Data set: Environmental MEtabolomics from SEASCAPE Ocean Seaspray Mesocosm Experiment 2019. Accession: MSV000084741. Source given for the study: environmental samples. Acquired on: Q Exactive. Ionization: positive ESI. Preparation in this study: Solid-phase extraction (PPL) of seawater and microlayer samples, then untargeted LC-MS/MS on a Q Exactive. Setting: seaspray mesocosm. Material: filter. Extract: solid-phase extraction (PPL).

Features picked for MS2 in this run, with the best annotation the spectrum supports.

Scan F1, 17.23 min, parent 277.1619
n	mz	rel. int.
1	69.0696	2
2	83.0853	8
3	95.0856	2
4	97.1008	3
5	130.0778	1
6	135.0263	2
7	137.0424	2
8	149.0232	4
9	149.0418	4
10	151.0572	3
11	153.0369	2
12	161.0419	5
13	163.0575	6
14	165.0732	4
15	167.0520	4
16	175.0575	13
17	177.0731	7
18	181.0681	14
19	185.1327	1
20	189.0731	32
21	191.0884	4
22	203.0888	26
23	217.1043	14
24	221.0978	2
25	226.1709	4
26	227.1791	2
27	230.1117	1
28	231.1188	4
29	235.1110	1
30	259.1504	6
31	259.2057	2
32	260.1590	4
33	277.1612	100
The ion is C17H25OS+. Estimated probability 0.91.
Assigned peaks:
69.0696 C5H9+
83.0853 C6H11+ (C11H14OS lost)
95.0856 C7H11+ (C10H14OS lost)
97.1008 C7H13+ (C10H12OS lost)
135.0263 C8H7S+ (C9H18O lost)
137.0424 C8H9S+ (C9H16O lost)
149.0418 C9H9S+ (C8H16O lost)
151.0572 C9H11S+ (C8H14O lost)
153.0369 C8H9OS+ (C9H16 lost)
161.0419 C10H9S+ (C7H16O lost)
163.0575 C10H11S+ (C7H14O lost)
165.0732 C10H13S+ (C7H12O lost)
167.0520 C9H11OS+ (C8H14 lost)
175.0575 C11H11S+ (C6H14O lost)
177.0731 C11H13S+ (C6H12O lost)
181.0681 C10H13OS+ (C7H12 lost)
185.1327 C14H17+ (C3H8OS lost)
189.0731 C12H13S+ (C5H12O lost)
191.0884 C12H15S+ (C5H10O lost)
203.0888 C13H15S+ (C4H10O lost)
217.1043 C14H17S+ (C3H8O lost)
226.1709 C17H22+•
227.1791 C17H23+ (H2OS lost)
259.1504 C17H23S+ (H2O lost)
260.1590 C17H24S+•
277.1612 C17H25OS+ (precursor)

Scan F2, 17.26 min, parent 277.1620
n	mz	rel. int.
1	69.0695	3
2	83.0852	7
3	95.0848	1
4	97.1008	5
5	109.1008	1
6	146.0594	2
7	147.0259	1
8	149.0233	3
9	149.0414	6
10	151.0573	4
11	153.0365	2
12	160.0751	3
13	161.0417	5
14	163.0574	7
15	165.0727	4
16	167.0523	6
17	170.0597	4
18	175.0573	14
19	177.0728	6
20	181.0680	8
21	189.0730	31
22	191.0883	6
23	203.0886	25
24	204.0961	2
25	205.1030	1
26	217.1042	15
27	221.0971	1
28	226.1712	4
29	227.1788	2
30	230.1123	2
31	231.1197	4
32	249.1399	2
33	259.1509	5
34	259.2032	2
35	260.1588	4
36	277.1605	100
The ion is C17H25OS+. Estimated probability 0.91.
Assigned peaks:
69.0695 C5H9+
83.0852 C6H11+ (C11H14OS lost)
95.0848 C7H11+ (C10H14OS lost)
97.1008 C7H13+ (C10H12OS lost)
109.1008 C8H13+ (C9H12OS lost)
147.0259 C9H7S+ (C8H18O lost)
149.0414 C9H9S+ (C8H16O lost)
151.0573 C9H11S+ (C8H14O lost)
153.0365 C8H9OS+ (C9H16 lost)
161.0417 C10H9S+ (C7H16O lost)
163.0574 C10H11S+ (C7H14O lost)
165.0727 C10H13S+ (C7H12O lost)
167.0523 C9H11OS+ (C8H14 lost)
175.0573 C11H11S+ (C6H14O lost)
177.0728 C11H13S+ (C6H12O lost)
181.0680 C10H13OS+ (C7H12 lost)
189.0730 C12H13S+ (C5H12O lost)
191.0883 C12H15S+ (C5H10O lost)
203.0886 C13H15S+ (C4H10O lost)
217.1042 C14H17S+ (C3H8O lost)
226.1712 C17H22+•
227.1788 C17H23+ (H2OS lost)
231.1197 C15H19S+ (C2H6O lost)
259.1509 C17H23S+ (H2O lost)
260.1588 C17H24S+•
277.1605 C17H25OS+ (precursor)

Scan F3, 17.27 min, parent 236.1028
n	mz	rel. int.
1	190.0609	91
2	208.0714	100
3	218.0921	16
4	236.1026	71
The ion is C11H14N3O3+. Estimated probability 1.00.
Assigned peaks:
190.0609 C9H8N3O2+ (C2H6O lost)
208.0714 C9H10N3O3+ (C2H4 lost)
218.0921 C11H12N3O2+ (H2O lost)
236.1026 C11H14N3O3+ (precursor)

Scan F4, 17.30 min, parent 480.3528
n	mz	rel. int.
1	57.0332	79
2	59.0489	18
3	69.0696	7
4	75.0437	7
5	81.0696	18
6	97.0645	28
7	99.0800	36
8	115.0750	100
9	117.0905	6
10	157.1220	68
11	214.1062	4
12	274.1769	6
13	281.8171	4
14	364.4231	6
Likely formula C24H46O8 ([M+NH4]+, ion C24H50NO8+). Estimated probability 0.97.
Assigned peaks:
57.0332 C3H5O+
59.0489 C3H7O+
69.0696 C5H9+
75.0437 C3H7O2+
81.0696 C6H9+
97.0645 C6H9O+
99.0800 C6H11O+
115.0750 C6H11O2+
117.0905 C6H13O2+
157.1220 C9H17O2+
214.1062 C10H16NO4+

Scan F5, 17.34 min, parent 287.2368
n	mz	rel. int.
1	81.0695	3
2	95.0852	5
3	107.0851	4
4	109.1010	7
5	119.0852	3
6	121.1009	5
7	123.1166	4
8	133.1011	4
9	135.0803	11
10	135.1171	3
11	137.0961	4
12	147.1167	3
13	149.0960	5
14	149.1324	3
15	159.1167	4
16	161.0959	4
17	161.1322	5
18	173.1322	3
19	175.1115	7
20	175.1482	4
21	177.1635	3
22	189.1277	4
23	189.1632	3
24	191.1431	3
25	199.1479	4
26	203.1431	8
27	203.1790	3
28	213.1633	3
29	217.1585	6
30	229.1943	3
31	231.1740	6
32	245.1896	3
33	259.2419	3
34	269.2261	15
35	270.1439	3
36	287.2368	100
The ion is C20H31O+. Estimated probability 1.00.
Assigned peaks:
81.0695 C6H9+
95.0852 C7H11+ (C13H20O lost)
107.0851 C8H11+ (C12H20O lost)
109.1010 C8H13+ (C12H18O lost)
119.0852 C9H11+ (C11H20O lost)
121.1009 C9H13+ (C11H18O lost)
123.1166 C9H15+ (C11H16O lost)
133.1011 C10H13+ (C10H18O lost)
135.0803 C9H11O+ (C11H20 lost)
135.1171 C10H15+ (C10H16O lost)
137.0961 C9H13O+ (C11H18 lost)
147.1167 C11H15+ (C9H16O lost)
149.0960 C10H13O+ (C10H18 lost)
149.1324 C11H17+ (C9H14O lost)
159.1167 C12H15+ (C8H16O lost)
161.0959 C11H13O+ (C9H18 lost)
161.1322 C12H17+ (C8H14O lost)
173.1322 C13H17+ (C7H14O lost)
175.1115 C12H15O+ (C8H16 lost)
175.1482 C13H19+ (C7H12O lost)
177.1635 C13H21+ (C7H10O lost)
189.1277 C13H17O+ (C7H14 lost)
189.1632 C14H21+ (C6H10O lost)
191.1431 C13H19O+ (C7H12 lost)
199.1479 C15H19+ (C5H12O lost)
203.1431 C14H19O+ (C6H12 lost)
203.1790 C15H23+ (C5H8O lost)
213.1633 C16H21+ (C4H10O lost)
217.1585 C15H21O+ (C5H10 lost)
229.1943 C17H25+ (C3H6O lost)
231.1740 C16H23O+ (C4H8 lost)
245.1896 C17H25O+ (C3H6 lost)
259.2419 C19H31+ (CO lost)
269.2261 C20H29+ (H2O lost)
287.2368 C20H31O+ (precursor)

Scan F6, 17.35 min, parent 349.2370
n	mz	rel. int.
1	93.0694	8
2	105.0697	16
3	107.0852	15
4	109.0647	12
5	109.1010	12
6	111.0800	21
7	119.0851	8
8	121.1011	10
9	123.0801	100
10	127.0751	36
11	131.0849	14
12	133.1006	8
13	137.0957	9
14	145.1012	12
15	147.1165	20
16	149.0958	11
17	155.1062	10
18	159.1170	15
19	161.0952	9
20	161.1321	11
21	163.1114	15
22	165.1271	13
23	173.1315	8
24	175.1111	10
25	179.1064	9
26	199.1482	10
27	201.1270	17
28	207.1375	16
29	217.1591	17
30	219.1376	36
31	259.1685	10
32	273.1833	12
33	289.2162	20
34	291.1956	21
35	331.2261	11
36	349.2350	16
The ion is C21H33O4+. Estimated probability 1.00.
Assigned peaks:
93.0694 C7H9+
105.0697 C8H9+
107.0852 C8H11+
109.0647 C7H9O+
109.1010 C8H13+
111.0800 C7H11O+
119.0851 C9H11+
121.1011 C9H13+
123.0801 C8H11O+
127.0751 C7H11O2+
131.0849 C10H11+
133.1006 C10H13+
137.0957 C9H13O+
145.1012 C11H13+
147.1165 C11H15+
149.0958 C10H13O+
155.1062 C9H15O2+ (C12H18O2 lost)
159.1170 C12H15+ (C9H18O4 lost)
161.0952 C11H13O+ (C10H20O3 lost)
161.1321 C12H17+ (C9H16O4 lost)
163.1114 C11H15O+ (C10H18O3 lost)
165.1271 C11H17O+ (C10H16O3 lost)
173.1315 C13H17+ (C8H16O4 lost)
175.1111 C12H15O+ (C9H18O3 lost)
179.1064 C11H15O2+ (C10H18O2 lost)
199.1482 C15H19+ (C6H14O4 lost)
201.1270 C14H17O+ (C7H16O3 lost)
207.1375 C13H19O2+ (C8H14O2 lost)
217.1591 C15H21O+ (C6H12O3 lost)
219.1376 C14H19O2+ (C7H14O2 lost)
259.1685 C17H23O2+ (C4H10O2 lost)
289.2162 C19H29O2+ (C2H4O2 lost)
291.1956 C18H27O3+ (C3H6O lost)
331.2261 C21H31O3+ (H2O lost)
349.2350 C21H33O4+ (precursor)

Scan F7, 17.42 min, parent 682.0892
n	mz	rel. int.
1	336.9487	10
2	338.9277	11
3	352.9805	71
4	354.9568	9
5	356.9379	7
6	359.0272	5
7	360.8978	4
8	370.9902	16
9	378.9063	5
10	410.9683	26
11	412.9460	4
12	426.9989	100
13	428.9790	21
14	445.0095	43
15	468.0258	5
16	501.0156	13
No confident match or formula.

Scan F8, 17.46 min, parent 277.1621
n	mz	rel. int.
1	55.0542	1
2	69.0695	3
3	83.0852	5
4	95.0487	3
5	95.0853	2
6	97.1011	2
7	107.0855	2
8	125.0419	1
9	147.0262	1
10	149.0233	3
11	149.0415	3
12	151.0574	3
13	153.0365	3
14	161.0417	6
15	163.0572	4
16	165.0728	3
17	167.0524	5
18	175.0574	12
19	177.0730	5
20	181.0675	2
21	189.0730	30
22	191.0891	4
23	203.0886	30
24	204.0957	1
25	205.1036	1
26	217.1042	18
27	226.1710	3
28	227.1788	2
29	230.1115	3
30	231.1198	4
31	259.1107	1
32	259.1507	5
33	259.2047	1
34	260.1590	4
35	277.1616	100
The ion is C17H25OS+. Estimated probability 0.91.
Assigned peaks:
55.0542 C4H7+
69.0695 C5H9+
83.0852 C6H11+ (C11H14OS lost)
95.0487 C6H7O+ (C11H18S lost)
95.0853 C7H11+ (C10H14OS lost)
97.1011 C7H13+ (C10H12OS lost)
107.0855 C8H11+ (C9H14OS lost)
125.0419 C7H9S+ (C10H16O lost)
147.0262 C9H7S+ (C8H18O lost)
149.0415 C9H9S+ (C8H16O lost)
151.0574 C9H11S+ (C8H14O lost)
153.0365 C8H9OS+ (C9H16 lost)
161.0417 C10H9S+ (C7H16O lost)
163.0572 C10H11S+ (C7H14O lost)
165.0728 C10H13S+ (C7H12O lost)
167.0524 C9H11OS+ (C8H14 lost)
175.0574 C11H11S+ (C6H14O lost)
177.0730 C11H13S+ (C6H12O lost)
181.0675 C10H13OS+ (C7H12 lost)
189.0730 C12H13S+ (C5H12O lost)
191.0891 C12H15S+ (C5H10O lost)
203.0886 C13H15S+ (C4H10O lost)
205.1036 C13H17S+ (C4H8O lost)
217.1042 C14H17S+ (C3H8O lost)
226.1710 C17H22+•
227.1788 C17H23+ (H2OS lost)
231.1198 C15H19S+ (C2H6O lost)
259.1507 C17H23S+ (H2O lost)
260.1590 C17H24S+•
277.1616 C17H25OS+ (precursor)

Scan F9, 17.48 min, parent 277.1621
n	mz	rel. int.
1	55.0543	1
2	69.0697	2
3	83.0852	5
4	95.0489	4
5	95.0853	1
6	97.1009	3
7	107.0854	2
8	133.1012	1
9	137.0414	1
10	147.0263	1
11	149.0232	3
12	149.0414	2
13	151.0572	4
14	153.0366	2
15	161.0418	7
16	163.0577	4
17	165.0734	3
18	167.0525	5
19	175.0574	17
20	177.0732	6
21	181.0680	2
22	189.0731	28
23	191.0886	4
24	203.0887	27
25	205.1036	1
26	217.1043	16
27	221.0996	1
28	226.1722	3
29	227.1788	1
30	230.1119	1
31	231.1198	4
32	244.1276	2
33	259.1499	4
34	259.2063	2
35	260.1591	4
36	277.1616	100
The ion is C17H25OS+. Estimated probability 0.91.
Assigned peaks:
55.0543 C4H7+
69.0697 C5H9+
83.0852 C6H11+ (C11H14OS lost)
95.0489 C6H7O+ (C11H18S lost)
95.0853 C7H11+ (C10H14OS lost)
97.1009 C7H13+ (C10H12OS lost)
107.0854 C8H11+ (C9H14OS lost)
133.1012 C10H13+ (C7H12OS lost)
137.0414 C8H9S+ (C9H16O lost)
147.0263 C9H7S+ (C8H18O lost)
149.0414 C9H9S+ (C8H16O lost)
151.0572 C9H11S+ (C8H14O lost)
153.0366 C8H9OS+ (C9H16 lost)
161.0418 C10H9S+ (C7H16O lost)
163.0577 C10H11S+ (C7H14O lost)
165.0734 C10H13S+ (C7H12O lost)
167.0525 C9H11OS+ (C8H14 lost)
175.0574 C11H11S+ (C6H14O lost)
177.0732 C11H13S+ (C6H12O lost)
181.0680 C10H13OS+ (C7H12 lost)
189.0731 C12H13S+ (C5H12O lost)
191.0886 C12H15S+ (C5H10O lost)
203.0887 C13H15S+ (C4H10O lost)
205.1036 C13H17S+ (C4H8O lost)
217.1043 C14H17S+ (C3H8O lost)
221.0996 C13H17OS+ (C4H8 lost)
226.1722 C17H22+•
227.1788 C17H23+ (H2OS lost)
231.1198 C15H19S+ (C2H6O lost)
260.1591 C17H24S+•
277.1616 C17H25OS+ (precursor)

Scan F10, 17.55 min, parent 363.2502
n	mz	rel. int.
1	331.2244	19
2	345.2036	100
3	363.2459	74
Unknown.

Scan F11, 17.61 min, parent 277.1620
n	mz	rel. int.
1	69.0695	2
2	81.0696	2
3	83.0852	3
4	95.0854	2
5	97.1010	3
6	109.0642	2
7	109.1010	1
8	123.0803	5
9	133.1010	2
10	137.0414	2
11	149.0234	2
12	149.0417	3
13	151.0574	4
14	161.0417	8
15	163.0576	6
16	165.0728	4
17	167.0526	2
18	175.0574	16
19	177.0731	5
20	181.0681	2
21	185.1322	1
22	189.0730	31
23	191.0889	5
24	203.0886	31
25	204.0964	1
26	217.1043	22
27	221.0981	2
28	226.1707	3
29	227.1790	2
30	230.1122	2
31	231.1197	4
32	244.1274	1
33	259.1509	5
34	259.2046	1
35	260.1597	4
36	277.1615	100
The ion is C17H25OS+. Estimated probability 0.91.
Assigned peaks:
69.0695 C5H9+
81.0696 C6H9+ (C11H16OS lost)
83.0852 C6H11+ (C11H14OS lost)
95.0854 C7H11+ (C10H14OS lost)
97.1010 C7H13+ (C10H12OS lost)
109.0642 C7H9O+ (C10H16S lost)
109.1010 C8H13+ (C9H12OS lost)
123.0803 C8H11O+ (C9H14S lost)
133.1010 C10H13+ (C7H12OS lost)
137.0414 C8H9S+ (C9H16O lost)
149.0417 C9H9S+ (C8H16O lost)
151.0574 C9H11S+ (C8H14O lost)
161.0417 C10H9S+ (C7H16O lost)
163.0576 C10H11S+ (C7H14O lost)
165.0728 C10H13S+ (C7H12O lost)
167.0526 C9H11OS+ (C8H14 lost)
175.0574 C11H11S+ (C6H14O lost)
177.0731 C11H13S+ (C6H12O lost)
181.0681 C10H13OS+ (C7H12 lost)
185.1322 C14H17+ (C3H8OS lost)
189.0730 C12H13S+ (C5H12O lost)
191.0889 C12H15S+ (C5H10O lost)
203.0886 C13H15S+ (C4H10O lost)
217.1043 C14H17S+ (C3H8O lost)
221.0981 C13H17OS+ (C4H8 lost)
226.1707 C17H22+•
227.1790 C17H23+ (H2OS lost)
231.1197 C15H19S+ (C2H6O lost)
259.1509 C17H23S+ (H2O lost)
260.1597 C17H24S+•
277.1615 C17H25OS+ (precursor)

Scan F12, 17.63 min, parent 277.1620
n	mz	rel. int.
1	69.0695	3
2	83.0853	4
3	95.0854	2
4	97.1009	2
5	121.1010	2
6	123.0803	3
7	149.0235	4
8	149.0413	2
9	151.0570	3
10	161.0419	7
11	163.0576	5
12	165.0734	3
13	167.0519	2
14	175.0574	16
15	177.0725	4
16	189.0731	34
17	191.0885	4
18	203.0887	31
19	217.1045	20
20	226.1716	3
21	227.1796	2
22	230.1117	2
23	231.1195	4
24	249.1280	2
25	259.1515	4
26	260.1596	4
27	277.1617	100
The ion is C17H25OS+. Estimated probability 0.91.
Assigned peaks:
69.0695 C5H9+
83.0853 C6H11+ (C11H14OS lost)
95.0854 C7H11+ (C10H14OS lost)
97.1009 C7H13+ (C10H12OS lost)
121.1010 C9H13+ (C8H12OS lost)
123.0803 C8H11O+ (C9H14S lost)
149.0413 C9H9S+ (C8H16O lost)
151.0570 C9H11S+ (C8H14O lost)
161.0419 C10H9S+ (C7H16O lost)
163.0576 C10H11S+ (C7H14O lost)
165.0734 C10H13S+ (C7H12O lost)
167.0519 C9H11OS+ (C8H14 lost)
175.0574 C11H11S+ (C6H14O lost)
177.0725 C11H13S+ (C6H12O lost)
189.0731 C12H13S+ (C5H12O lost)
191.0885 C12H15S+ (C5H10O lost)
203.0887 C13H15S+ (C4H10O lost)
217.1045 C14H17S+ (C3H8O lost)
227.1796 C17H23+ (H2OS lost)
231.1195 C15H19S+ (C2H6O lost)
259.1515 C17H23S+ (H2O lost)
260.1596 C17H24S+•
277.1617 C17H25OS+ (precursor)

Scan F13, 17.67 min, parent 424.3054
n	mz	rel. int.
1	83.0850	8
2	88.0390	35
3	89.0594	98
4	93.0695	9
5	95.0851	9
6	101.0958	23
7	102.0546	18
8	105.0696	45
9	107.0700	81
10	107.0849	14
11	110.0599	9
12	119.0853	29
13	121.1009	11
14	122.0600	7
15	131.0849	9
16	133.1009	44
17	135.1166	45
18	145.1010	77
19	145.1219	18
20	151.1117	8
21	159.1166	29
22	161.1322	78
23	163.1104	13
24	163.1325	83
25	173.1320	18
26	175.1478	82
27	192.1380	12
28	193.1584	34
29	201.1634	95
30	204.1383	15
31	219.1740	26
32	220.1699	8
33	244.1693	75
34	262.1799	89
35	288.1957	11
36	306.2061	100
The ion is C24H42NO5+. Estimated probability 0.98.
Assigned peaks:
83.0850 C6H11+
88.0390 C3H6NO2+
93.0695 C7H9+
95.0851 C7H11+
101.0958 C6H13O+
102.0546 C4H8NO2+
105.0696 C8H9+
107.0700 C4H11O3+
107.0849 C8H11+
110.0599 C6H8NO+
119.0853 C9H11+
121.1009 C9H13+
122.0600 C7H8NO+
131.0849 C10H11+
133.1009 C10H13+
135.1166 C10H15+
145.1010 C11H13+
145.1219 C8H17O2+
151.1117 C10H15O+
159.1166 C12H15+
161.1322 C12H17+
163.1325 C8H19O3+
173.1320 C13H17+
175.1478 C13H19+
192.1380 C12H18NO+
193.1584 C13H21O+
201.1634 C15H21+
204.1383 C13H18NO+
219.1740 C15H23O+
220.1699 C14H22NO+
262.1799 C16H24NO2+ (C8H18O3 lost)
306.2061 C18H28NO3+ (C6H14O2 lost)

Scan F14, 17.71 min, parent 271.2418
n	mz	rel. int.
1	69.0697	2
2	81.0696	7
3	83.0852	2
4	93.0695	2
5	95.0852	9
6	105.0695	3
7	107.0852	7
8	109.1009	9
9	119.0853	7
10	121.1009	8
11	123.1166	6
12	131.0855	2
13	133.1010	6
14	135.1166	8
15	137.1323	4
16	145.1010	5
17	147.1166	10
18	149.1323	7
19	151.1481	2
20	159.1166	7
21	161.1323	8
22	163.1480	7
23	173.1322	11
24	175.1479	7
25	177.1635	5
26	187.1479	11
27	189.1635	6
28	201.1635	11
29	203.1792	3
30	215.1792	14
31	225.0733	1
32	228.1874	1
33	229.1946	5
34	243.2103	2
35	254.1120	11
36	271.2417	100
The ion is C20H31+. Estimated probability 1.00.
Assigned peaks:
69.0697 C5H9+
81.0696 C6H9+ (C14H22 lost)
83.0852 C6H11+ (C14H20 lost)
93.0695 C7H9+ (C13H22 lost)
95.0852 C7H11+ (C13H20 lost)
105.0695 C8H9+ (C12H22 lost)
107.0852 C8H11+ (C12H20 lost)
109.1009 C8H13+ (C12H18 lost)
119.0853 C9H11+ (C11H20 lost)
121.1009 C9H13+ (C11H18 lost)
123.1166 C9H15+ (C11H16 lost)
131.0855 C10H11+ (C10H20 lost)
133.1010 C10H13+ (C10H18 lost)
135.1166 C10H15+ (C10H16 lost)
137.1323 C10H17+ (C10H14 lost)
145.1010 C11H13+ (C9H18 lost)
147.1166 C11H15+ (C9H16 lost)
149.1323 C11H17+ (C9H14 lost)
151.1481 C11H19+ (C9H12 lost)
159.1166 C12H15+ (C8H16 lost)
161.1323 C12H17+ (C8H14 lost)
163.1480 C12H19+ (C8H12 lost)
173.1322 C13H17+ (C7H14 lost)
175.1479 C13H19+ (C7H12 lost)
177.1635 C13H21+ (C7H10 lost)
187.1479 C14H19+ (C6H12 lost)
189.1635 C14H21+ (C6H10 lost)
201.1635 C15H21+ (C5H10 lost)
203.1792 C15H23+ (C5H8 lost)
215.1792 C16H23+ (C4H8 lost)
229.1946 C17H25+ (C3H6 lost)
243.2103 C18H27+ (C2H4 lost)
271.2417 C20H31+ (precursor)

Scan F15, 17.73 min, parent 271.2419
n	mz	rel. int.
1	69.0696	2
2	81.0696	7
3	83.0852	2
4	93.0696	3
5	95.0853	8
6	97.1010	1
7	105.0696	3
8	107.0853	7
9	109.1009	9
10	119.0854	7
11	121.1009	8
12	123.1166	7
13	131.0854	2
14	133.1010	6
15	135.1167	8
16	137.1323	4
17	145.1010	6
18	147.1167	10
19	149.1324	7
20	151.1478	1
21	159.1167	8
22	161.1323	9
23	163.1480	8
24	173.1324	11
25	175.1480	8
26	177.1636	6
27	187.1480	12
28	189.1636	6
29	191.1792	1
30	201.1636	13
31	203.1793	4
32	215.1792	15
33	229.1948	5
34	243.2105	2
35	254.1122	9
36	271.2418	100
The ion is C20H31+. Estimated probability 1.00.
Assigned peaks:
69.0696 C5H9+
81.0696 C6H9+ (C14H22 lost)
83.0852 C6H11+ (C14H20 lost)
93.0696 C7H9+ (C13H22 lost)
95.0853 C7H11+ (C13H20 lost)
97.1010 C7H13+ (C13H18 lost)
105.0696 C8H9+ (C12H22 lost)
107.0853 C8H11+ (C12H20 lost)
109.1009 C8H13+ (C12H18 lost)
119.0854 C9H11+ (C11H20 lost)
121.1009 C9H13+ (C11H18 lost)
123.1166 C9H15+ (C11H16 lost)
131.0854 C10H11+ (C10H20 lost)
133.1010 C10H13+ (C10H18 lost)
135.1167 C10H15+ (C10H16 lost)
137.1323 C10H17+ (C10H14 lost)
145.1010 C11H13+ (C9H18 lost)
147.1167 C11H15+ (C9H16 lost)
149.1324 C11H17+ (C9H14 lost)
151.1478 C11H19+ (C9H12 lost)
159.1167 C12H15+ (C8H16 lost)
161.1323 C12H17+ (C8H14 lost)
163.1480 C12H19+ (C8H12 lost)
173.1324 C13H17+ (C7H14 lost)
175.1480 C13H19+ (C7H12 lost)
177.1636 C13H21+ (C7H10 lost)
187.1480 C14H19+ (C6H12 lost)
189.1636 C14H21+ (C6H10 lost)
191.1792 C14H23+ (C6H8 lost)
201.1636 C15H21+ (C5H10 lost)
203.1793 C15H23+ (C5H8 lost)
215.1792 C16H23+ (C4H8 lost)
229.1948 C17H25+ (C3H6 lost)
243.2105 C18H27+ (C2H4 lost)
271.2418 C20H31+ (precursor)

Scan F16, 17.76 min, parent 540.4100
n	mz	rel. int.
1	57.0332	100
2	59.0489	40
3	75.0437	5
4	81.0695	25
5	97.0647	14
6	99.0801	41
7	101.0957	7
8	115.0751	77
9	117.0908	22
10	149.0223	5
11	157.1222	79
Likely formula C27H54O9 ([M+NH4]+, ion C27H58NO9+). Estimated probability 0.90.
Assigned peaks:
57.0332 C3H5O+
59.0489 C3H7O+
75.0437 C3H7O2+
81.0695 C6H9+
97.0647 C6H9O+
99.0801 C6H11O+
101.0957 C6H13O+
115.0751 C6H11O2+
117.0908 C6H13O2+
149.0223 C8H5O3+
157.1222 C9H17O2+
Chance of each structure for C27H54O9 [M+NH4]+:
C=CCOCC(C)OCC(C)OCC(C)OCC(C)OCC(C)OCC(C)OCC(C)OCC(C)O (in silico) 0.19
C=CCOC(C)COC(C)COC(C)COC(C)COC(C)COC(C)COC(C)COC(C)CO (in silico) 0.03
none of these 0.78

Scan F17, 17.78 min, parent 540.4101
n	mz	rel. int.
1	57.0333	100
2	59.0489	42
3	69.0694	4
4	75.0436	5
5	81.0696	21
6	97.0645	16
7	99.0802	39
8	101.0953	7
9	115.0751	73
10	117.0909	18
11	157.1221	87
Likely formula C27H54O9 ([M+NH4]+, ion C27H58NO9+). Likely class: Organooxygen compounds. Estimated probability 0.90.
Assigned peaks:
57.0333 C3H5O+
59.0489 C3H7O+
69.0694 C5H9+
75.0436 C3H7O2+
81.0696 C6H9+
97.0645 C6H9O+
99.0802 C6H11O+
101.0953 C6H13O+
115.0751 C6H11O2+
117.0909 C6H13O2+
157.1221 C9H17O2+
Chance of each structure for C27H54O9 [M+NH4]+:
C=CCOCC(C)OCC(C)OCC(C)OCC(C)OCC(C)OCC(C)OCC(C)OCC(C)O (in silico) 0.19
C=CCOC(C)COC(C)COC(C)COC(C)COC(C)COC(C)COC(C)COC(C)CO (in silico) 0.03
none of these 0.78

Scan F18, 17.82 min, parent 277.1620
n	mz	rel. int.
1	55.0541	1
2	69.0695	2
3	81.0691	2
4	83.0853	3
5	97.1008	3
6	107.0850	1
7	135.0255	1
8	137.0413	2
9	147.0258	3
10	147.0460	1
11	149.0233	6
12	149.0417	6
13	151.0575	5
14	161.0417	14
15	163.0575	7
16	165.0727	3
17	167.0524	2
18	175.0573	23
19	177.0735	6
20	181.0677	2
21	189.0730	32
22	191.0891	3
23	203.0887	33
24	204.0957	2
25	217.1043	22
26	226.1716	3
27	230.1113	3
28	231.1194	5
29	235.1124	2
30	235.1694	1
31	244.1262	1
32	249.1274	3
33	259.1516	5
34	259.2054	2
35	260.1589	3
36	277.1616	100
The ion is C17H25OS+. Estimated probability 0.91.
Assigned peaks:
55.0541 C4H7+
69.0695 C5H9+
81.0691 C6H9+ (C11H16OS lost)
83.0853 C6H11+ (C11H14OS lost)
97.1008 C7H13+ (C10H12OS lost)
107.0850 C8H11+ (C9H14OS lost)
135.0255 C8H7S+ (C9H18O lost)
137.0413 C8H9S+ (C9H16O lost)
147.0258 C9H7S+ (C8H18O lost)
149.0417 C9H9S+ (C8H16O lost)
151.0575 C9H11S+ (C8H14O lost)
161.0417 C10H9S+ (C7H16O lost)
163.0575 C10H11S+ (C7H14O lost)
165.0727 C10H13S+ (C7H12O lost)
167.0524 C9H11OS+ (C8H14 lost)
175.0573 C11H11S+ (C6H14O lost)
177.0735 C11H13S+ (C6H12O lost)
181.0677 C10H13OS+ (C7H12 lost)
189.0730 C12H13S+ (C5H12O lost)
191.0891 C12H15S+ (C5H10O lost)
203.0887 C13H15S+ (C4H10O lost)
217.1043 C14H17S+ (C3H8O lost)
231.1194 C15H19S+ (C2H6O lost)
259.1516 C17H23S+ (H2O lost)
277.1616 C17H25OS+ (precursor)
